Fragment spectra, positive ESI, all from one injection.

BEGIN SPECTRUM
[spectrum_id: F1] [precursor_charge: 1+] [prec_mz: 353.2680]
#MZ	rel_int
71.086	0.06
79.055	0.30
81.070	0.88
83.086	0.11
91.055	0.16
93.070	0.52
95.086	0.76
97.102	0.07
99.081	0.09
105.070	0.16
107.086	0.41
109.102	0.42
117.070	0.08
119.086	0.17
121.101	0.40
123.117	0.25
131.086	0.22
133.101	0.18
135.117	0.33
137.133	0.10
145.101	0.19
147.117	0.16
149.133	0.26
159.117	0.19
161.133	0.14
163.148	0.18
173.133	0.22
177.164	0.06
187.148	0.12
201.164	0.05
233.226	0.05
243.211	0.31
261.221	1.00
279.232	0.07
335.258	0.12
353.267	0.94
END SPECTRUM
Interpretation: [M+H]+ of MG 18:3, C21H36O4; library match, given at the level the spectrum supports. The chain is known only by its carbons and double bonds. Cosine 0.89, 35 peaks. Observed at 773 s.
Peak formulas, by exact mass: 79.055 = C6H7+; 81.070 = C6H9+; 83.086 = C6H11+; 91.055 = C7H7+; 93.070 = C7H9+; 95.086 = C7H11+; 97.102 = C7H13+; 99.081 = C6H11O+; 105.070 = C8H9+; 107.086 = C8H11+; 109.102 = C8H13+; 117.070 = C9H9+; 119.086 = C9H11+; 121.101 = C9H13+; 123.117 = C9H15+; 131.086 = C10H11+; 133.101 = C10H13+; 135.117 = C10H15+; 137.133 = C10H17+; 145.101 = C11H13+; 147.117 = C11H15+; 149.133 = C11H17+; 159.117 = C12H15+; 161.133 = C12H17+; 163.148 = C12H19+; 173.133 = C13H17+; 177.164 = C13H21+; 187.148 = C14H19+; 233.226 = C17H29+; 243.211 = C18H27+; 261.221 = C18H29O+; 353.267 = C21H37O4+ (precursor)

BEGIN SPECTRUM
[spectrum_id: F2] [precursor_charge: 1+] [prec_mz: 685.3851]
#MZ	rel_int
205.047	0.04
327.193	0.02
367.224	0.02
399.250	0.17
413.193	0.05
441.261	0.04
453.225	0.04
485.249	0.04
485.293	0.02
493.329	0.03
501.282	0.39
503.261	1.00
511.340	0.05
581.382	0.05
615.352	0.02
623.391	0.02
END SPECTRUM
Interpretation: No confident match or formula. Observed at 774 s.

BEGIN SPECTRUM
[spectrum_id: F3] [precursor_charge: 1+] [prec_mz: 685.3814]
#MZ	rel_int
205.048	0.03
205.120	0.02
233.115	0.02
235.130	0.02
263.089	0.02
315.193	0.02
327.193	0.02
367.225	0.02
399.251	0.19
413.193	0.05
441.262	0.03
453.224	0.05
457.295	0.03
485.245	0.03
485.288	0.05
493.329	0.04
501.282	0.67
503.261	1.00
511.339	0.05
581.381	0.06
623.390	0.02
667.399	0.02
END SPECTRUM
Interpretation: Unknown. Observed at 775 s.

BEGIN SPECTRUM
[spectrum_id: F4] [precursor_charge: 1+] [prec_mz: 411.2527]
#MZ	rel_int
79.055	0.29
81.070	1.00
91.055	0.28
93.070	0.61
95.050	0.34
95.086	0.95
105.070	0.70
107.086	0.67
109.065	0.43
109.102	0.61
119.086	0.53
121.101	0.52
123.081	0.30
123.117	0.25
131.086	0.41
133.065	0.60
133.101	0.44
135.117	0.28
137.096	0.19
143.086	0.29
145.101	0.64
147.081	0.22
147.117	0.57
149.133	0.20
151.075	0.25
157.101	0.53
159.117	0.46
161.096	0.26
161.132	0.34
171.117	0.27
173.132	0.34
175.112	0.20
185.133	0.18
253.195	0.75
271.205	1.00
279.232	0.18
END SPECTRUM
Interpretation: Ion formula probably C26H35O4+. (p = 0.83). Observed at 789 s.
Peak formulas, by exact mass: 79.055 = C6H7+; 81.070 = C6H9+; 91.055 = C7H7+; 93.070 = C7H9+; 95.050 = C6H7O+; 95.086 = C7H11+; 105.070 = C8H9+; 107.086 = C8H11+; 109.065 = C7H9O+; 109.102 = C8H13+; 119.086 = C9H11+; 121.101 = C9H13+; 123.081 = C8H11O+; 123.117 = C9H15+; 131.086 = C10H11+; 133.065 = C9H9O+; 133.101 = C10H13+; 135.117 = C10H15+; 137.096 = C9H13O+; 143.086 = C11H11+; 145.101 = C11H13+; 147.081 = C10H11O+; 147.117 = C11H15+; 149.133 = C11H17+; 151.075 = C9H11O2+; 157.101 = C12H13+; 159.117 = C12H15+; 161.096 = C11H13O+; 161.132 = C12H17+; 171.117 = C13H15+; 173.132 = C13H17+; 175.112 = C12H15O+; 185.133 = C14H17+; 253.195 = C19H25+; 271.205 = C19H27O+; 279.232 = C18H31O2+

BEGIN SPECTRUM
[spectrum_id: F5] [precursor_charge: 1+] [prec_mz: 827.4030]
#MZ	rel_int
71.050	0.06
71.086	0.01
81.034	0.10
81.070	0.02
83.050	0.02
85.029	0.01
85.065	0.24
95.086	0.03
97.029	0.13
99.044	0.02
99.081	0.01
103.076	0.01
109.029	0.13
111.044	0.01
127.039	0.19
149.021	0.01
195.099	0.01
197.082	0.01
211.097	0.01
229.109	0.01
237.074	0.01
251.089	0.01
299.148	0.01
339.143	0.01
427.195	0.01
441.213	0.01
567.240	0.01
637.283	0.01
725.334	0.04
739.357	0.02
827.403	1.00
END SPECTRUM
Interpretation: Likely formula C39H64O17 ([M+Na]+, ion C39H64NaO17+). Likely class: Saccharolipids. (p = 0.93). Observed at 793 s.
Peak formulas, by exact mass: 71.050 = C4H7O+; 81.034 = C5H5O+; 81.070 = C6H9+; 83.050 = C5H7O+; 85.065 = C5H9O+; 95.086 = C7H11+; 97.029 = C5H5O2+; 99.044 = C5H7O2+; 109.029 = C6H5O2+; 111.044 = C6H7O2+; 127.039 = C6H7O3+; 211.097 = C11H15O4+; 339.143 = C15H24NaO7+; 725.334 = C34H54NaO15+; 827.403 = C39H64NaO17+ (precursor)

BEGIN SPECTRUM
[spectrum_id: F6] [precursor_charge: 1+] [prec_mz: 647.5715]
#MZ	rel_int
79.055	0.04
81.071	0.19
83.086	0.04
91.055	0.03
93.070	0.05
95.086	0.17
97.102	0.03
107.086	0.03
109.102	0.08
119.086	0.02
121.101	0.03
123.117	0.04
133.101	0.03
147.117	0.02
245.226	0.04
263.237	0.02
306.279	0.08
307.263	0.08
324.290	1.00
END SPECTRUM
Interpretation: Ion formula C40H75N2O4+; adduct and structure open. (p = 0.93). Observed at 795 s.
Peak formulas, by exact mass: 79.055 = C6H7+; 81.071 = C6H9+; 83.086 = C6H11+; 93.070 = C7H9+; 95.086 = C7H11+; 109.102 = C8H13+; 306.279 = C20H36NO+; 307.263 = C20H35O2+; 324.290 = C20H38NO2+

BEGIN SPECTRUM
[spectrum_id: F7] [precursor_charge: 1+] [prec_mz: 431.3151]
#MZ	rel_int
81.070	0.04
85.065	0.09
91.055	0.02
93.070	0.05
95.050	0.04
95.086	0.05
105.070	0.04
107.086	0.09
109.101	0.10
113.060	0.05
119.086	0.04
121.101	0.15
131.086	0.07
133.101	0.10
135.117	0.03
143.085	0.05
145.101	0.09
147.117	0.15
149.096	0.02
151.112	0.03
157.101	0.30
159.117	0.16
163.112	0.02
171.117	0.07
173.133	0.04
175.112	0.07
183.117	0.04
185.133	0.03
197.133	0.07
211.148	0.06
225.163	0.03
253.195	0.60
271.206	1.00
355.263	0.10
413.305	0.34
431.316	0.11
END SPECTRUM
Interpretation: Ion formula C27H43O4+; adduct and structure open. (p = 1.00). Observed at 796 s.
Peak formulas, by exact mass: 81.070 = C6H9+; 85.065 = C5H9O+; 93.070 = C7H9+; 95.086 = C7H11+; 105.070 = C8H9+; 107.086 = C8H11+; 109.101 = C8H13+; 113.060 = C6H9O2+; 121.101 = C9H13+; 131.086 = C10H11+; 133.101 = C10H13+; 143.085 = C11H11+; 145.101 = C11H13+; 147.117 = C11H15+; 157.101 = C12H13+; 159.117 = C12H15+; 171.117 = C13H15+; 175.112 = C12H15O+; 197.133 = C15H17+; 211.148 = C16H19+; 253.195 = C19H25+; 271.206 = C19H27O+; 355.263 = C24H35O2+; 413.305 = C27H41O3+; 431.316 = C27H43O4+ (precursor)

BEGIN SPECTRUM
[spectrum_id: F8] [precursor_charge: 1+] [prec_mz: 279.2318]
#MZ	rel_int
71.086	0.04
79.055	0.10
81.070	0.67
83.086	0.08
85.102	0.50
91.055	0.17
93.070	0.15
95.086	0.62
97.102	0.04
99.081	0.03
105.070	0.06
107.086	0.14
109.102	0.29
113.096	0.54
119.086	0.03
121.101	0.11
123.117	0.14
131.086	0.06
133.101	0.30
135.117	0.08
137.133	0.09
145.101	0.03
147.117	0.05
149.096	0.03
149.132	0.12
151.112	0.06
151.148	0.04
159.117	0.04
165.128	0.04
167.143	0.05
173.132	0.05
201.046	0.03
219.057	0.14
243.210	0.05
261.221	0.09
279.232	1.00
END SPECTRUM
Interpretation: Ion formula C18H31O2+; adduct and structure open. (p = 1.00). Observed at 799 s.
Peak formulas, by exact mass: 71.086 = C5H11+; 79.055 = C6H7+; 81.070 = C6H9+; 83.086 = C6H11+; 85.102 = C6H13+; 91.055 = C7H7+; 93.070 = C7H9+; 95.086 = C7H11+; 97.102 = C7H13+; 99.081 = C6H11O+; 105.070 = C8H9+; 107.086 = C8H11+; 109.102 = C8H13+; 113.096 = C7H13O+; 119.086 = C9H11+; 121.101 = C9H13+; 123.117 = C9H15+; 131.086 = C10H11+; 133.101 = C10H13+; 135.117 = C10H15+; 137.133 = C10H17+; 145.101 = C11H13+; 147.117 = C11H15+; 149.096 = C10H13O+; 149.132 = C11H17+; 151.112 = C10H15O+; 151.148 = C11H19+; 165.128 = C11H17O+; 167.143 = C11H19O+; 243.210 = C18H27+; 261.221 = C18H29O+; 279.232 = C18H31O2+ (precursor)

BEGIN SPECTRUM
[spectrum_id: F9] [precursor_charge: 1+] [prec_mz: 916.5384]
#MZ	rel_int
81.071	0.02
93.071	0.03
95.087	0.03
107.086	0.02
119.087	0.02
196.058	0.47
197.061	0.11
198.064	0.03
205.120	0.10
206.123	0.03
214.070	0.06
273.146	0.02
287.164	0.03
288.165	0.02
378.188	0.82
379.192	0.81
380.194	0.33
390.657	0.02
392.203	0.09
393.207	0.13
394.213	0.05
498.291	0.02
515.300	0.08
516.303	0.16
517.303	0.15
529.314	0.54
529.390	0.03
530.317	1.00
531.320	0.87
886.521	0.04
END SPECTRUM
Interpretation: Unassigned. Observed at 802 s.

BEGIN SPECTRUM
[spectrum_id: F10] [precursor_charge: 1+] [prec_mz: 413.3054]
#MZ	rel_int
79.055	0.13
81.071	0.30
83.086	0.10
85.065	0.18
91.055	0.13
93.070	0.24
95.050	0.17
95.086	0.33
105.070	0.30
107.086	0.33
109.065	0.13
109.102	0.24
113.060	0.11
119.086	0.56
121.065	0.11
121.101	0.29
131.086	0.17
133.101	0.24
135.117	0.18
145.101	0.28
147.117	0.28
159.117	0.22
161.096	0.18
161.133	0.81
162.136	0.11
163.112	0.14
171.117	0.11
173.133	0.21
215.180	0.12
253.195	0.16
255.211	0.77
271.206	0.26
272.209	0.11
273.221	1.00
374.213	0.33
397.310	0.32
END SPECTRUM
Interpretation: Ion formula C27H41O3+; adduct and structure open. (p = 0.99). Observed at 812 s.
Peak formulas, by exact mass: 79.055 = C6H7+; 81.071 = C6H9+; 83.086 = C6H11+; 85.065 = C5H9O+; 91.055 = C7H7+; 93.070 = C7H9+; 95.050 = C6H7O+; 95.086 = C7H11+; 105.070 = C8H9+; 107.086 = C8H11+; 109.065 = C7H9O+; 109.102 = C8H13+; 113.060 = C6H9O2+; 119.086 = C9H11+; 121.065 = C8H9O+; 121.101 = C9H13+; 131.086 = C10H11+; 133.101 = C10H13+; 135.117 = C10H15+; 145.101 = C11H13+; 147.117 = C11H15+; 159.117 = C12H15+; 161.096 = C11H13O+; 161.133 = C12H17+; 163.112 = C11H15O+; 171.117 = C13H15+; 173.133 = C13H17+; 215.180 = C16H23+; 253.195 = C19H25+; 255.211 = C19H27+; 271.206 = C19H27O+; 273.221 = C19H29O+

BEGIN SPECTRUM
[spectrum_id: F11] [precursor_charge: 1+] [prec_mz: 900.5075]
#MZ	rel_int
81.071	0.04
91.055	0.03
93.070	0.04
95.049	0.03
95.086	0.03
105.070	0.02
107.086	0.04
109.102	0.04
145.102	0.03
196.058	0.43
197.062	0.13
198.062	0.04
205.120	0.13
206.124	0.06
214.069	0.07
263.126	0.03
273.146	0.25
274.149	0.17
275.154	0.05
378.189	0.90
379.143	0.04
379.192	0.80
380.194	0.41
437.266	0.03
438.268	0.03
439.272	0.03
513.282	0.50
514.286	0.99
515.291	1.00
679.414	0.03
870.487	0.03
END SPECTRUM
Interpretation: No confident match or formula. Observed at 824 s.

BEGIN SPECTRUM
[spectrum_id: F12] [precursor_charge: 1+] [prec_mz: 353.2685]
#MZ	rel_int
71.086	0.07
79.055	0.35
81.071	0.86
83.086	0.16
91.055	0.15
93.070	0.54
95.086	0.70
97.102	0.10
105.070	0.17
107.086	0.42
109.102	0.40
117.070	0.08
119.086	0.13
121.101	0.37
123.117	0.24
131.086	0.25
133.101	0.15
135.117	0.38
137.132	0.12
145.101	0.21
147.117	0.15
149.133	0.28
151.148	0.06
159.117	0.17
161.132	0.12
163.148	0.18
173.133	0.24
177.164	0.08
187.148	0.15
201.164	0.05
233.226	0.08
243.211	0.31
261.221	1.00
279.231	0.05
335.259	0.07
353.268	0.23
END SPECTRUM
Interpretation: Ion formula C21H37O4+; adduct and structure open. (p = 1.00). Observed at 858 s.
Peak formulas, by exact mass: 71.086 = C5H11+; 79.055 = C6H7+; 81.071 = C6H9+; 83.086 = C6H11+; 91.055 = C7H7+; 93.070 = C7H9+; 95.086 = C7H11+; 97.102 = C7H13+; 105.070 = C8H9+; 107.086 = C8H11+; 109.102 = C8H13+; 117.070 = C9H9+; 119.086 = C9H11+; 121.101 = C9H13+; 123.117 = C9H15+; 131.086 = C10H11+; 133.101 = C10H13+; 135.117 = C10H15+; 137.132 = C10H17+; 145.101 = C11H13+; 147.117 = C11H15+; 149.133 = C11H17+; 151.148 = C11H19+; 159.117 = C12H15+; 161.132 = C12H17+; 163.148 = C12H19+; 173.133 = C13H17+; 177.164 = C13H21+; 187.148 = C14H19+; 233.226 = C17H29+; 243.211 = C18H27+; 261.221 = C18H29O+; 335.259 = C21H35O3+; 353.268 = C21H37O4+ (precursor)

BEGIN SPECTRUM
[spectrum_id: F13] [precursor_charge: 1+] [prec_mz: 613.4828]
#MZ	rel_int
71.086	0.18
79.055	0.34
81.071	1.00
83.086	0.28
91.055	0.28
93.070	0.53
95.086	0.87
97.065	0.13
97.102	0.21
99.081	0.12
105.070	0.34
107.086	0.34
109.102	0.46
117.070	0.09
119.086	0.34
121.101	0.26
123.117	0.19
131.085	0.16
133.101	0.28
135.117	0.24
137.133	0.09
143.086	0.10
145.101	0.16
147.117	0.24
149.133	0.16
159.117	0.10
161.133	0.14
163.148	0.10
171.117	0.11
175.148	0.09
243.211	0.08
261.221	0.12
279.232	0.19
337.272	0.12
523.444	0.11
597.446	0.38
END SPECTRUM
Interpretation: Likely formula C39H64O5 ([M+H]+, ion C39H65O5+). (p = 0.92). Observed at 864 s.
Peak formulas, by exact mass: 71.086 = C5H11+; 79.055 = C6H7+; 81.071 = C6H9+; 83.086 = C6H11+; 91.055 = C7H7+; 93.070 = C7H9+; 95.086 = C7H11+; 97.065 = C6H9O+; 97.102 = C7H13+; 99.081 = C6H11O+; 105.070 = C8H9+; 107.086 = C8H11+; 109.102 = C8H13+; 117.070 = C9H9+; 119.086 = C9H11+; 121.101 = C9H13+; 123.117 = C9H15+; 131.085 = C10H11+; 133.101 = C10H13+; 135.117 = C10H15+; 137.133 = C10H17+; 143.086 = C11H11+; 145.101 = C11H13+; 147.117 = C11H15+; 149.133 = C11H17+; 159.117 = C12H15+; 161.133 = C12H17+; 163.148 = C12H19+; 171.117 = C13H15+; 175.148 = C13H19+; 243.211 = C18H27+; 261.221 = C18H29O+; 279.232 = C18H31O2+

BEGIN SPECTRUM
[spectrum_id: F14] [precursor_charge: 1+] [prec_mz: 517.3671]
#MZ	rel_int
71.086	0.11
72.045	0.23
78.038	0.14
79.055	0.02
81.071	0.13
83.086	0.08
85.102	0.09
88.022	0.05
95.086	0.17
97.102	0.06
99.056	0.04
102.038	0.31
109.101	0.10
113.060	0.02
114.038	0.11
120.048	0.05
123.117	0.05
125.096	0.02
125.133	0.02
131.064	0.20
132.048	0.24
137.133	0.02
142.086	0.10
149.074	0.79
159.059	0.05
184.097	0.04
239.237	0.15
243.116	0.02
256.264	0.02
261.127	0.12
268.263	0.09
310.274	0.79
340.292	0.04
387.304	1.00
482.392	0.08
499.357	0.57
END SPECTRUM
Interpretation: Likely formula C27H52N2O5S ([M+H]+, ion C27H53N2O5S+). (p = 0.97). Observed at 877 s.
Ranked candidates for C27H52N2O5S [M+H]+: CCCCCCCCCCCCCCCC(=O)SCCNC(=O)CCNC(=O)C(O)C(C)(C)CO (in silico), p=14%; CC(C)CCCCCCCCCCCCC(=O)SCCNC(=O)CCNC(=O)C(O)C(C)(C)CO (in silico), p=3%; none of these, p=83%
Peak formulas, by exact mass: 71.086 = C5H11+; 72.045 = C3H6NO+; 78.038 = C2H8NS+; 81.071 = C6H9+; 83.086 = C6H11+; 85.102 = C6H13+; 88.022 = C3H6NS+; 95.086 = C7H11+; 97.102 = C7H13+; 102.038 = C4H8NS+; 109.101 = C8H13+; 114.038 = C5H8NS+; 120.048 = C4H10NOS+; 123.117 = C9H15+; 131.064 = C5H11N2S+; 132.048 = C5H10NOS+; 142.086 = C7H12NO2+; 149.074 = C5H13N2OS+; 159.059 = C6H11N2OS+; 184.097 = C9H14NO3+; 239.237 = C16H31O+; 268.263 = C17H34NO+; 310.274 = C19H36NO2+; 387.304 = C21H43N2O2S+; 499.357 = C27H51N2O4S+

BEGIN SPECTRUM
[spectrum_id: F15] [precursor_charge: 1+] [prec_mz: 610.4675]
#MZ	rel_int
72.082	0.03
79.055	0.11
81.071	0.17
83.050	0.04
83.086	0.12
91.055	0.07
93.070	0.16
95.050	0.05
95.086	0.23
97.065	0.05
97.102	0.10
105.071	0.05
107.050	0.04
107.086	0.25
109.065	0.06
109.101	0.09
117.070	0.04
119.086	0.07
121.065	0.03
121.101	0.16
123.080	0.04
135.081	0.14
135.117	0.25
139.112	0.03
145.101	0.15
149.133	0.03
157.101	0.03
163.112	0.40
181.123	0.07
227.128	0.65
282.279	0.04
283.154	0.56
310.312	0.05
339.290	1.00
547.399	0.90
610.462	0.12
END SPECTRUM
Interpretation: Ion formula probably C35H64NO7+. (p = 0.82). Observed at 878 s.
Peak formulas, by exact mass: 79.055 = C6H7+; 81.071 = C6H9+; 83.086 = C6H11+; 91.055 = C7H7+; 93.070 = C7H9+; 95.050 = C6H7O+; 95.086 = C7H11+; 97.065 = C6H9O+; 97.102 = C7H13+; 105.071 = C8H9+; 107.050 = C7H7O+; 107.086 = C8H11+; 109.065 = C7H9O+; 109.101 = C8H13+; 117.070 = C9H9+; 119.086 = C9H11+; 121.101 = C9H13+; 123.080 = C8H11O+; 135.081 = C9H11O+; 135.117 = C10H15+; 145.101 = C11H13+; 163.112 = C11H15O+; 181.123 = C11H17O2+; 227.128 = C12H19O4+; 282.279 = C18H36NO+; 283.154 = C15H23O5+; 310.312 = C20H40NO+; 339.290 = C21H39O3+; 547.399 = C33H55O6+; 610.462 = C35H64NO7+ (precursor)

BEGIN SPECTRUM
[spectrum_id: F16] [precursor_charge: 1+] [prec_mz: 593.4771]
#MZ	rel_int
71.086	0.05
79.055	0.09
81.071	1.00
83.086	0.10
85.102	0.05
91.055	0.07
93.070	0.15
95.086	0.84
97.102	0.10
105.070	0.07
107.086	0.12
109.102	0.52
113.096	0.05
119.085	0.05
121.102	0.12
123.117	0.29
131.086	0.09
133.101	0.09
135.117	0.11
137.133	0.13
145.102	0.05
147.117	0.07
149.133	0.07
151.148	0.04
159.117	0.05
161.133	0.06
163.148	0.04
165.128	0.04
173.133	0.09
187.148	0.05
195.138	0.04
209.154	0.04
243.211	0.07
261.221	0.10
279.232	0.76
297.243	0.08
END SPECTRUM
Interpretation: Ion formula C36H65O6+; adduct and structure open. (p = 0.99). Observed at 896 s.
Peak formulas, by exact mass: 71.086 = C5H11+; 79.055 = C6H7+; 81.071 = C6H9+; 83.086 = C6H11+; 85.102 = C6H13+; 91.055 = C7H7+; 93.070 = C7H9+; 95.086 = C7H11+; 97.102 = C7H13+; 105.070 = C8H9+; 107.086 = C8H11+; 109.102 = C8H13+; 113.096 = C7H13O+; 119.085 = C9H11+; 121.102 = C9H13+; 123.117 = C9H15+; 131.086 = C10H11+; 133.101 = C10H13+; 135.117 = C10H15+; 137.133 = C10H17+; 145.102 = C11H13+; 147.117 = C11H15+; 149.133 = C11H17+; 151.148 = C11H19+; 159.117 = C12H15+; 161.133 = C12H17+; 163.148 = C12H19+; 165.128 = C11H17O+; 173.133 = C13H17+; 187.148 = C14H19+; 209.154 = C13H21O2+; 243.211 = C18H27+; 261.221 = C18H29O+; 279.232 = C18H31O2+; 297.243 = C18H33O3+

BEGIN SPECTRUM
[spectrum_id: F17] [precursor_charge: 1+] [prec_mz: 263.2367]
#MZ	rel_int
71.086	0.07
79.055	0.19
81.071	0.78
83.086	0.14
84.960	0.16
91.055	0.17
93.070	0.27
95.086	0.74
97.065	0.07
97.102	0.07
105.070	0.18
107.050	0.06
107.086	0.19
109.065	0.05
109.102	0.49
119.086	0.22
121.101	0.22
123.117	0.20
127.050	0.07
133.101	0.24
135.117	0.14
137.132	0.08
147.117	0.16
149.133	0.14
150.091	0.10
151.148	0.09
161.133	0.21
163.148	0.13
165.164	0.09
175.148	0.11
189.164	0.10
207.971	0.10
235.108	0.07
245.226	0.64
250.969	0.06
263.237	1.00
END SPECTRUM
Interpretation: Ion formula C18H31O+; adduct and structure open. (p = 1.00). Observed at 945 s.
Peak formulas, by exact mass: 71.086 = C5H11+; 79.055 = C6H7+; 81.071 = C6H9+; 83.086 = C6H11+; 91.055 = C7H7+; 93.070 = C7H9+; 95.086 = C7H11+; 97.065 = C6H9O+; 97.102 = C7H13+; 105.070 = C8H9+; 107.050 = C7H7O+; 107.086 = C8H11+; 109.065 = C7H9O+; 109.102 = C8H13+; 119.086 = C9H11+; 121.101 = C9H13+; 123.117 = C9H15+; 133.101 = C10H13+; 135.117 = C10H15+; 137.132 = C10H17+; 147.117 = C11H15+; 149.133 = C11H17+; 151.148 = C11H19+; 161.133 = C12H17+; 163.148 = C12H19+; 165.164 = C12H21+; 175.148 = C13H19+; 189.164 = C14H21+; 245.226 = C18H29+; 263.237 = C18H31O+ (precursor)

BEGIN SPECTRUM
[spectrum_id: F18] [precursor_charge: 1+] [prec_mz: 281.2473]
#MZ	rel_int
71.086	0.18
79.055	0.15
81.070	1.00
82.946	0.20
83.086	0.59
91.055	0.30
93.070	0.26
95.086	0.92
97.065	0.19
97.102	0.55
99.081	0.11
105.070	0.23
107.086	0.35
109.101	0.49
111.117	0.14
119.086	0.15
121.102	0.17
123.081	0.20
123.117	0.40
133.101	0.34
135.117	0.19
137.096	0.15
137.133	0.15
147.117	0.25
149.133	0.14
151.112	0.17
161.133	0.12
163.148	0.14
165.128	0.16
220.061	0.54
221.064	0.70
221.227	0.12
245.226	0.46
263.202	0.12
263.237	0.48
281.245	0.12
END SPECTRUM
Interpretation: Ion formula C18H33O2+; adduct and structure open. (p = 1.00). Observed at 949 s.
Peak formulas, by exact mass: 71.086 = C5H11+; 79.055 = C6H7+; 81.070 = C6H9+; 83.086 = C6H11+; 91.055 = C7H7+; 93.070 = C7H9+; 95.086 = C7H11+; 97.065 = C6H9O+; 97.102 = C7H13+; 99.081 = C6H11O+; 105.070 = C8H9+; 107.086 = C8H11+; 109.101 = C8H13+; 111.117 = C8H15+; 119.086 = C9H11+; 121.102 = C9H13+; 123.081 = C8H11O+; 123.117 = C9H15+; 133.101 = C10H13+; 135.117 = C10H15+; 137.096 = C9H13O+; 137.133 = C10H17+; 147.117 = C11H15+; 149.133 = C11H17+; 151.112 = C10H15O+; 163.148 = C12H19+; 165.128 = C11H17O+; 221.227 = C16H29+; 245.226 = C18H29+; 263.237 = C18H31O+; 281.245 = C18H33O2+ (precursor)

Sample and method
Organism or sample type: Streptomyces scabies
Acquired on: Q Exactive
This injection: extract: methanol; medium: OBA; genotype: knockout
Data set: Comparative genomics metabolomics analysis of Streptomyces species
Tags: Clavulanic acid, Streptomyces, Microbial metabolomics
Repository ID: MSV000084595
